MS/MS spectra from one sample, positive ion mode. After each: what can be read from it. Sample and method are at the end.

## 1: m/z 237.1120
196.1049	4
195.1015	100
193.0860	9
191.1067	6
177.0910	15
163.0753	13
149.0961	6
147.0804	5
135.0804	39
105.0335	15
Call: C13H17O4+; most likely C13H16O4 as [M+H]+. No structure assigned. tR 4.0 min.
Peak formulas, by exact mass: 105.0335 C7H5O+; 135.0804 C9H11O+; 147.0804 C10H11O+; 149.0961 C10H13O+; 163.0753 C10H11O2+; 177.0910 C11H13O2+; 191.1067 C12H15O2+; 193.0860 C11H13O3+; 195.1015 C11H15O3+

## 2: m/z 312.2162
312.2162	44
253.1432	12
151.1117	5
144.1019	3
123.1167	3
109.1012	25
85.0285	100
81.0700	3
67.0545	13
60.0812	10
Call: Fragments are those of a acylcarnitine. Mass fits CAR 10:2, C17H29NO4, as [M+H]+. tR 3.9 min.
Peak formulas, by exact mass: 60.0812 C3H10N+; 67.0545 C5H7+; 85.0285 C4H5O2+; 109.1012 C8H13+; 151.1117 C10H15O+; 253.1432 C14H21O4+; 312.2162 C17H30NO4+ (precursor)

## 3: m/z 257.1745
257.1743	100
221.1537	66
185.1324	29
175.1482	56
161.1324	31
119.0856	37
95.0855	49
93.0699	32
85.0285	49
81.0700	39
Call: The ion is C14H25O4+. Class: Fatty Acyls. tR 4.0 min.
Peak formulas, by exact mass: 81.0700 C6H9+; 85.0285 C4H5O2+; 93.0699 C7H9+; 95.0855 C7H11+; 119.0856 C9H11+; 161.1324 C12H17+; 175.1482 C13H19+; 185.1324 C14H17+; 221.1537 C14H21O2+; 257.1743 C14H25O4+ (precursor)

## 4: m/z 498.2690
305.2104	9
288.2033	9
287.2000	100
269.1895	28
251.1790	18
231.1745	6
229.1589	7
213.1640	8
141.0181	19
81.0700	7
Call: C25H40NO9+; most likely C25H36O9 as [M+NH4]+. No structure assigned. Class: Steroids and steroid derivatives. tR 4.0 min.
Peak formulas, by exact mass: 81.0700 C6H9+; 141.0181 C6H5O4+; 213.1640 C16H21+; 229.1589 C16H21O+; 231.1745 C16H23O+; 251.1790 C19H23+; 269.1895 C19H25O+; 287.2000 C19H27O2+; 305.2104 C19H29O3+
Candidates for C25H36O9 [M+NH4]+, with the chance of each: 11-Oxo-androsterone glucuronide, CC12CC(=O)C3C(CCC4CC(OC5OC(C(=O)O)C(O)C(O)C5O)CCC43C)C1CCC2=O, p=0.10; something else, p=0.90

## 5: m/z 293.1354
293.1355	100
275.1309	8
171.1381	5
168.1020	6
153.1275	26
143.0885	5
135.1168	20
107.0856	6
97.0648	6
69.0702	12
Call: The ion is C14H22NaO5+. Another ion of the same compound would help confirm this. tR 3.9 min.
Peak formulas, by exact mass: 69.0702 C5H9+; 97.0648 C6H9O+; 107.0856 C8H11+; 135.1168 C10H15+; 153.1275 C10H17O+; 171.1381 C10H19O2+; 293.1355 C14H22NaO5+ (precursor)

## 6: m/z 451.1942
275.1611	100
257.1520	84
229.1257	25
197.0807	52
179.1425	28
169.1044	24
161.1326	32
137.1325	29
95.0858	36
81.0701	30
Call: C21H32NaO9+; most likely C21H32O9 as [M+Na]+. No structure assigned. tR 4.1 min.
Peak formulas, by exact mass: 81.0701 C6H9+; 95.0858 C7H11+; 137.1325 C10H17+; 161.1326 C12H17+; 179.1425 C12H19O+; 197.0807 C10H13O4+; 257.1520 C15H22NaO2+; 275.1611 C15H24NaO3+

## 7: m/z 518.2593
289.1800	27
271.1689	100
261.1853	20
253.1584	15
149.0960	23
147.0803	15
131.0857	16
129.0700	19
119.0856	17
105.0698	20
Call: C24H40NO11+; most likely C24H36O11 as [M+NH4]+. No structure assigned. tR 3.9 min.
Peak formulas, by exact mass: 105.0698 C8H9+; 119.0856 C9H11+; 129.0700 C10H9+; 131.0857 C10H11+; 147.0803 C10H11O+; 149.0960 C10H13O+; 253.1584 C18H21O+; 261.1853 C17H25O2+; 271.1689 C18H23O2+; 289.1800 C18H25O3+

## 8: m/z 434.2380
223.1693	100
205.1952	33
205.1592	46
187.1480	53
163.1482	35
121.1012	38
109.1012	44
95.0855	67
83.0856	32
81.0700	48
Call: C20H36NO9+; most likely C20H32O9 as [M+NH4]+. No structure assigned. tR 4.2 min.
Peak formulas, by exact mass: 81.0700 C6H9+; 83.0856 C6H11+; 95.0855 C7H11+; 109.1012 C8H13+; 121.1012 C9H13+; 163.1482 C12H19+; 187.1480 C14H19+; 205.1592 C14H21O+; 205.1952 C15H25+; 223.1693 C14H23O2+

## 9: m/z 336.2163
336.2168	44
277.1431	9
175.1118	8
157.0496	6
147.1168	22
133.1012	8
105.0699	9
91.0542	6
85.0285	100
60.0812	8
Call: The ion is C19H30NO4+. Class: Fatty Acyls. tR 4.0 min.
Peak formulas, by exact mass: 60.0812 C3H10N+; 85.0285 C4H5O2+; 91.0542 C7H7+; 105.0699 C8H9+; 133.1012 C10H13+; 147.1168 C11H15+; 157.0496 C7H9O4+; 175.1118 C12H15O+; 277.1431 C16H21O4+; 336.2168 C19H30NO4+ (precursor)

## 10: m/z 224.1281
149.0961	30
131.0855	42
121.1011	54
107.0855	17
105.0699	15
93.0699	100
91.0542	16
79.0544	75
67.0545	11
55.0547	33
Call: The ion is C12H18NO3+. Class: Carboxylic acids and derivatives. tR 4.1 min.
Peak formulas, by exact mass: 55.0547 C4H7+; 67.0545 C5H7+; 79.0544 C6H7+; 91.0542 C7H7+; 93.0699 C7H9+; 105.0699 C8H9+; 107.0855 C8H11+; 121.1011 C9H13+; 131.0855 C10H11+; 149.0961 C10H13O+

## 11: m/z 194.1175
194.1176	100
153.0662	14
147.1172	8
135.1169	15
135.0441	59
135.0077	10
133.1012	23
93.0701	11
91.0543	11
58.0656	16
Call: The ion is C11H16NO2+. tR 3.9 min.
Peak formulas, by exact mass: 58.0656 C3H8N+; 91.0543 C7H7+; 93.0701 C7H9+; 133.1012 C10H13+; 135.0441 C8H7O2+; 135.1169 C10H15+; 194.1176 C11H16NO2+ (precursor)

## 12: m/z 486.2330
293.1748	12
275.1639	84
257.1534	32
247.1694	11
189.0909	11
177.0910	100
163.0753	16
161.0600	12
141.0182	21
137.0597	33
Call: C23H36NO10+; most likely C23H32O10 as [M+NH4]+. No structure assigned. tR 4.1 min.
Peak formulas, by exact mass: 137.0597 C8H9O2+; 141.0182 C6H5O4+; 161.0600 C10H9O2+; 163.0753 C10H11O2+; 177.0910 C11H13O2+; 189.0909 C12H13O2+; 247.1694 C16H23O2+; 257.1534 C17H21O2+; 275.1639 C17H23O3+; 293.1748 C17H25O4+

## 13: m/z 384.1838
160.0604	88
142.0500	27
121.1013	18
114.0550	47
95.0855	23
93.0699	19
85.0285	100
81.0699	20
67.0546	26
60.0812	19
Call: Best formula C19H29NO5S as [M+H]+; not identified further. tR 4.2 min.
Peak formulas, by exact mass: 60.0812 C3H10N+; 67.0546 C5H7+; 81.0699 C6H9+; 85.0285 C4H5O2+; 93.0699 C7H9+; 95.0855 C7H11+; 114.0550 C5H8NO2+; 121.1013 C9H13+; 142.0500 C6H8NO3+; 160.0604 C6H10NO4+

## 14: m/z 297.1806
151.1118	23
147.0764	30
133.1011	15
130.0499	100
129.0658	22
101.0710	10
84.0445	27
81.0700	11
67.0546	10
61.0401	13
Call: C15H25N2O4+; most likely C15H24N2O4 as [M+H]+. No structure assigned. Class: Carboxylic acids and derivatives. tR 3.9 min.
Peak formulas, by exact mass: 67.0546 C5H7+; 81.0700 C6H9+; 84.0445 C4H6NO+; 101.0710 C4H9N2O+; 129.0658 C5H9N2O2+; 130.0499 C5H8NO3+; 133.1011 C10H13+; 147.0764 C5H11N2O3+; 151.1118 C10H15O+

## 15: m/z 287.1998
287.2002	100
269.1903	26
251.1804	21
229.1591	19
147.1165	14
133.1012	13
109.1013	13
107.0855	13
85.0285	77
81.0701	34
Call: Tentative composition C19H27O2+. tR 4.0 min.
Peak formulas, by exact mass: 81.0701 C6H9+; 85.0285 C4H5O2+; 107.0855 C8H11+; 109.1013 C8H13+; 133.1012 C10H13+; 147.1165 C11H15+; 229.1591 C16H21O+; 251.1804 C19H23+; 269.1903 C19H25O+; 287.2002 C19H27O2+ (precursor)

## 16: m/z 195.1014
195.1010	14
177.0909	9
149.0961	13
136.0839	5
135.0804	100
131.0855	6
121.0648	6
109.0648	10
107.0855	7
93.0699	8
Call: The ion is C11H15O3+. tR 4.1 min.
Peak formulas, by exact mass: 93.0699 C7H9+; 107.0855 C8H11+; 109.0648 C7H9O+; 121.0648 C8H9O+; 131.0855 C10H11+; 135.0804 C9H11O+; 149.0961 C10H13O+; 177.0909 C11H13O2+; 195.1010 C11H15O3+ (precursor)

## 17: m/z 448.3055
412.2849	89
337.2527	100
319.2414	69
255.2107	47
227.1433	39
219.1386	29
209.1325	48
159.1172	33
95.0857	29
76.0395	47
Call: The ion is C26H42NO5+. Class: Steroids and steroid derivatives. tR 4.1 min.
Peak formulas, by exact mass: 76.0395 C2H6NO2+; 95.0857 C7H11+; 159.1172 C12H15+; 209.1325 C16H17+; 219.1386 C14H19O2+; 227.1433 C16H19O+; 255.2107 C19H27+; 319.2414 C24H31+; 337.2527 C24H33O+; 412.2849 C26H38NO3+

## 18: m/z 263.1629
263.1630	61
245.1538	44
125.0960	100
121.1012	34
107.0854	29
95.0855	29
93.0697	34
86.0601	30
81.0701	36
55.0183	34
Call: The ion is C16H23O3+. tR 4.2 min.
Peak formulas, by exact mass: 55.0183 C3H3O+; 81.0701 C6H9+; 93.0697 C7H9+; 95.0855 C7H11+; 107.0854 C8H11+; 121.1012 C9H13+; 125.0960 C8H13O+; 245.1538 C16H21O2+; 263.1630 C16H23O3+ (precursor)
Candidates, with the chance of each: CC1CCCC=CC2CC(O)CC2C(O)C=CC(=O)O1 as [M+H-H2O]+, p=0.16; 10-(5-ethylfuran-2-yl)deca-5,8-dienoic acid, CCc1ccc(CC=CCC=CCCCC(=O)O)o1 as [M+H]+, p=0.03; something else, p=0.81

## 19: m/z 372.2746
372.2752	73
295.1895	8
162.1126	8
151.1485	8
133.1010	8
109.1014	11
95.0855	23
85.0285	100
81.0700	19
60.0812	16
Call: Level 3: CAR 13:1;O | C20H37NO5 | [M+H]+. tR 3.9 min.
Peak formulas, by exact mass: 60.0812 C3H10N+; 81.0700 C6H9+; 85.0285 C4H5O2+; 95.0855 C7H11+; 109.1014 C8H13+; 133.1010 C10H13+; 151.1485 C11H19+; 162.1126 C7H16NO3+; 295.1895 C17H27O4+; 372.2752 C20H38NO5+ (precursor)

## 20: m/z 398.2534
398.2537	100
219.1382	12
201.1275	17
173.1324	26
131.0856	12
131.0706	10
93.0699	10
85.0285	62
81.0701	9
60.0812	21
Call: [M+H]+ of CAR 14:3;O2, C21H35NO6 (rule-based lipid annotation). The places of the oxygens and of any double bond are not determined. tR 3.9 min.
Peak formulas, by exact mass: 60.0812 C3H10N+; 81.0701 C6H9+; 85.0285 C4H5O2+; 93.0699 C7H9+; 131.0706 C6H11O3+; 131.0856 C10H11+; 173.1324 C13H17+; 201.1275 C14H17O+; 219.1382 C14H19O2+; 398.2537 C21H36NO6+ (precursor)

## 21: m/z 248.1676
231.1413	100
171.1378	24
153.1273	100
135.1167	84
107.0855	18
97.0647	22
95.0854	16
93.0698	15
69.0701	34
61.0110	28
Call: The ion is C12H26NO2S+. tR 4.1 min.
Peak formulas, by exact mass: 61.0110 C2H5S+; 69.0701 C5H9+; 93.0698 C7H9+; 95.0854 C7H11+; 97.0647 C6H9O+; 107.0855 C8H11+; 135.1167 C10H15+; 153.1273 C10H17O+; 171.1378 C10H19O2+; 231.1413 C12H23O2S+

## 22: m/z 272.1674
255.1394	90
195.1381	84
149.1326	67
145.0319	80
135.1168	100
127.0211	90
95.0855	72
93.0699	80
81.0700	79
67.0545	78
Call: The ion is C14H26NO2S+. tR 4.2 min.
Peak formulas, by exact mass: 67.0545 C5H7+; 81.0700 C6H9+; 93.0699 C7H9+; 95.0855 C7H11+; 127.0211 C6H7OS+; 135.1168 C10H15+; 145.0319 C6H9O2S+; 149.1326 C11H17+; 195.1381 C12H19O2+

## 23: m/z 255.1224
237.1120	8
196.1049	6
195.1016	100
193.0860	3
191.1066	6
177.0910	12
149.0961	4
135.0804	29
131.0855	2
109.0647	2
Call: C13H19O5+; most likely C13H18O5 as [M+H]+. No structure assigned. tR 4.1 min.
Peak formulas, by exact mass: 135.0804 C9H11O+; 177.0910 C11H13O2+; 191.1066 C12H15O2+; 195.1016 C11H15O3+; 237.1120 C13H17O4+
Candidates for C13H18O5 [M+H]+, with the chance of each: 3,4-dimethyl-5-carboxyethyl-2-furanbutanoic acid, Cc1c(CCCC(=O)O)oc(CCC(=O)O)c1C, p=0.49; 4-methyl-5-carboxyethyl-2-furanpentanoic acid, Cc1cc(CCCCC(=O)O)oc1CCC(=O)O, p=0.11; something else, p=0.40

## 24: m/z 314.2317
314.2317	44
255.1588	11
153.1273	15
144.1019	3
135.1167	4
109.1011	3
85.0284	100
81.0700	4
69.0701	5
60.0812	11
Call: Level 3: CAR 10:1 | C17H31NO4 | [M+H]+. tR 4.1 min.
Peak formulas, by exact mass: 60.0812 C3H10N+; 69.0701 C5H9+; 81.0700 C6H9+; 85.0284 C4H5O2+; 153.1273 C10H17O+; 255.1588 C14H23O4+; 314.2317 C17H32NO4+ (precursor)

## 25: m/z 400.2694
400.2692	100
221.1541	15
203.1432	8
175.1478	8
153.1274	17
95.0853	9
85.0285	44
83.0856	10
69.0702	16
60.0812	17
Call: acylcarnitine; CAR 14:2;O2; C21H37NO6; [M+H]+. tR 4.2 min.
Peak formulas, by exact mass: 60.0812 C3H10N+; 69.0702 C5H9+; 83.0856 C6H11+; 85.0285 C4H5O2+; 95.0853 C7H11+; 153.1274 C10H17O+; 175.1478 C13H19+; 203.1432 C14H19O+; 221.1541 C14H21O2+; 400.2692 C21H38NO6+ (precursor)

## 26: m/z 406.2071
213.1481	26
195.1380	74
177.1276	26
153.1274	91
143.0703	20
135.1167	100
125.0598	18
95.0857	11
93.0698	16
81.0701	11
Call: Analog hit: 2-[2-[(Z)-pent-2-enyl]-3-[3,4,5-trihydroxy-6-(hydroxymethyl)oxan-2-yl]oxycyclopentyl]acetic acid | CCC=CCC1C(CC(=O)O)CCC1OC1OC(CO)C(O)C(O)C1O | [M+NH4]+ | delta +13.9793 | +O -H2. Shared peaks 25, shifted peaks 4. Formula C18H28O9, [M+NH4]+. Treat the relationship as a lead only. tR 4.1 min.
Peak formulas, by exact mass: 81.0701 C6H9+; 93.0698 C7H9+; 95.0857 C7H11+; 125.0598 C7H9O2+; 135.1167 C10H15+; 153.1274 C10H17O+; 177.1276 C12H17O+; 195.1380 C12H19O2+

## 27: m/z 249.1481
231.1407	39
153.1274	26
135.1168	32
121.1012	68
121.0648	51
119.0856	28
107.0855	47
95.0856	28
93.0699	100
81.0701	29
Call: The ion is C15H21O3+. tR 4.2 min.
Peak formulas, by exact mass: 81.0701 C6H9+; 93.0699 C7H9+; 95.0856 C7H11+; 107.0855 C8H11+; 119.0856 C9H11+; 121.0648 C8H9O+; 121.1012 C9H13+; 135.1168 C10H15+; 153.1274 C10H17O+

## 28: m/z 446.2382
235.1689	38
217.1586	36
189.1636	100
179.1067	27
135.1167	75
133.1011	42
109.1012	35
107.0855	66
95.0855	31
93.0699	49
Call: C21H36NO9+; most likely C21H32O9 as [M+NH4]+. No structure assigned. Class: Prenol lipids. tR 4.1 min.
Peak formulas, by exact mass: 93.0699 C7H9+; 95.0855 C7H11+; 107.0855 C8H11+; 109.1012 C8H13+; 133.1011 C10H13+; 135.1167 C10H15+; 179.1067 C11H15O2+; 189.1636 C14H21+; 217.1586 C15H21O+; 235.1689 C15H23O2+

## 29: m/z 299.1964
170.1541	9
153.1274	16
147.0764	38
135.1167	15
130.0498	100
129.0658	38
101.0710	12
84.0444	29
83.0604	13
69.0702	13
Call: The ion is C15H27N2O4+. Class: Carboxylic acids and derivatives. tR 4.1 min.
Peak formulas, by exact mass: 69.0702 C5H9+; 83.0604 C4H7N2+; 84.0444 C4H6NO+; 101.0710 C4H9N2O+; 129.0658 C5H9N2O2+; 130.0498 C5H8NO3+; 135.1167 C10H15+; 147.0764 C5H11N2O3+; 153.1274 C10H17O+; 170.1541 C10H20NO+

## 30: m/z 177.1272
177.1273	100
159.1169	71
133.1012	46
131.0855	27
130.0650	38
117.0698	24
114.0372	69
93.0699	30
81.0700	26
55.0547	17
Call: The ion is C12H17O+. tR 4.2 min.
Peak formulas, by exact mass: 55.0547 C4H7+; 81.0700 C6H9+; 93.0699 C7H9+; 117.0698 C9H9+; 131.0855 C10H11+; 133.1012 C10H13+; 159.1169 C12H15+; 177.1273 C12H17O+ (precursor)

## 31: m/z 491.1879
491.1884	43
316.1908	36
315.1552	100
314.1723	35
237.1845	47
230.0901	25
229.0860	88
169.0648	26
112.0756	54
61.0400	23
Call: C23H32NaO10+; most likely C23H32O10 as [M+Na]+. No structure assigned. Another ion of the same compound would help confirm this. tR 4.1 min.
Peak formulas, by exact mass: 169.0648 C12H9O+; 229.0860 C14H13O3+; 237.1845 C15H25O2+; 314.1723 C16H26O6+•; 315.1552 C17H24NaO4+; 491.1884 C23H32NaO10+ (precursor)

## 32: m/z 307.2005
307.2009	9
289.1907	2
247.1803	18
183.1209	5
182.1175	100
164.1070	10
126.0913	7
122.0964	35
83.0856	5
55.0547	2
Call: Tentative composition C17H27N2O3+. tR 4.1 min.
Peak formulas, by exact mass: 83.0856 C6H11+; 122.0964 C8H12N+; 126.0913 C7H12NO+; 164.1070 C10H14NO+; 182.1175 C10H16NO2+; 247.1803 C15H23N2O+; 307.2009 C17H27N2O3+ (precursor)

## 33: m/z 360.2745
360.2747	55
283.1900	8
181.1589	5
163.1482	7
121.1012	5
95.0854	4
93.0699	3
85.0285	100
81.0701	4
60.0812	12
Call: CAR 12:0;O, C19H37NO5, [M+H]+; acylcarnitine by its class-specific fragments. tR 3.9 min.
Peak formulas, by exact mass: 60.0812 C3H10N+; 85.0285 C4H5O2+; 121.1012 C9H13+; 163.1482 C12H19+; 181.1589 C12H21O+; 283.1900 C16H27O4+; 360.2747 C19H38NO5+ (precursor)

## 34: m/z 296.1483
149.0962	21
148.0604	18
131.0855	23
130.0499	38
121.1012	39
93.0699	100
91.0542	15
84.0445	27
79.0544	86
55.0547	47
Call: C15H22NO5+; most likely C15H21NO5 as [M+H]+. No structure assigned. Class: Carboxylic acids and derivatives. tR 4.1 min.
Peak formulas, by exact mass: 55.0547 C4H7+; 79.0544 C6H7+; 84.0445 C4H6NO+; 91.0542 C7H7+; 93.0699 C7H9+; 121.1012 C9H13+; 130.0499 C5H8NO3+; 131.0855 C10H11+; 148.0604 C5H10NO4+; 149.0962 C10H13O+

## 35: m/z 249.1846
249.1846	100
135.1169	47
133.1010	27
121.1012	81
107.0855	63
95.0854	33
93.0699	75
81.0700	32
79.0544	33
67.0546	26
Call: Precursor ion composition C16H25O2+; no structure assigned. tR 4.0 min.
Peak formulas, by exact mass: 67.0546 C5H7+; 79.0544 C6H7+; 81.0700 C6H9+; 93.0699 C7H9+; 95.0854 C7H11+; 107.0855 C8H11+; 121.1012 C9H13+; 133.1010 C10H13+; 135.1169 C10H15+; 249.1846 C16H25O2+ (precursor)

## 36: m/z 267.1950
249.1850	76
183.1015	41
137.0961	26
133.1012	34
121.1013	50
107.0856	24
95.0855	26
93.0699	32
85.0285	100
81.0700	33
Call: The ion is C16H27O3+. tR 4.0 min.
Peak formulas, by exact mass: 81.0700 C6H9+; 85.0285 C4H5O2+; 93.0699 C7H9+; 95.0855 C7H11+; 107.0856 C8H11+; 121.1013 C9H13+; 133.1012 C10H13+; 137.0961 C9H13O+; 183.1015 C10H15O3+; 249.1850 C16H25O2+

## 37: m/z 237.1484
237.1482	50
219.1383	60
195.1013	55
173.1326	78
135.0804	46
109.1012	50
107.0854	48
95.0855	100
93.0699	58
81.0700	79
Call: The ion is C14H21O3+. tR 4.1 min.
Peak formulas, by exact mass: 81.0700 C6H9+; 93.0699 C7H9+; 95.0855 C7H11+; 107.0854 C8H11+; 109.1012 C8H13+; 135.0804 C9H11O+; 173.1326 C13H17+; 195.1013 C11H15O3+; 219.1383 C14H19O2+; 237.1482 C14H21O3+ (precursor)

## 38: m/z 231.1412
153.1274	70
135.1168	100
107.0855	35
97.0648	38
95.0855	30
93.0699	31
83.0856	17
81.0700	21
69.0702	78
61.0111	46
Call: The ion is C12H23O2S+. tR 4.1 min.
Peak formulas, by exact mass: 61.0111 C2H5S+; 69.0702 C5H9+; 81.0700 C6H9+; 83.0856 C6H11+; 93.0699 C7H9+; 95.0855 C7H11+; 97.0648 C6H9O+; 107.0855 C8H11+; 135.1168 C10H15+; 153.1274 C10H17O+

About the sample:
Source: Homo sapiens
MS platform: Q Exactive
Study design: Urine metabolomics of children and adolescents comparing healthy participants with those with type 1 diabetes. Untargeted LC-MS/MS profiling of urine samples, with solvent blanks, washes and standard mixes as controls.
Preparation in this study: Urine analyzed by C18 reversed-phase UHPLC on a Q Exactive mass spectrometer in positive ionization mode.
Method: C18 RP-UHPLC positive mode, Q Exactive
Clinical group: type 1 diabetes
Material: urine
Title: SEED Grants - - Urine
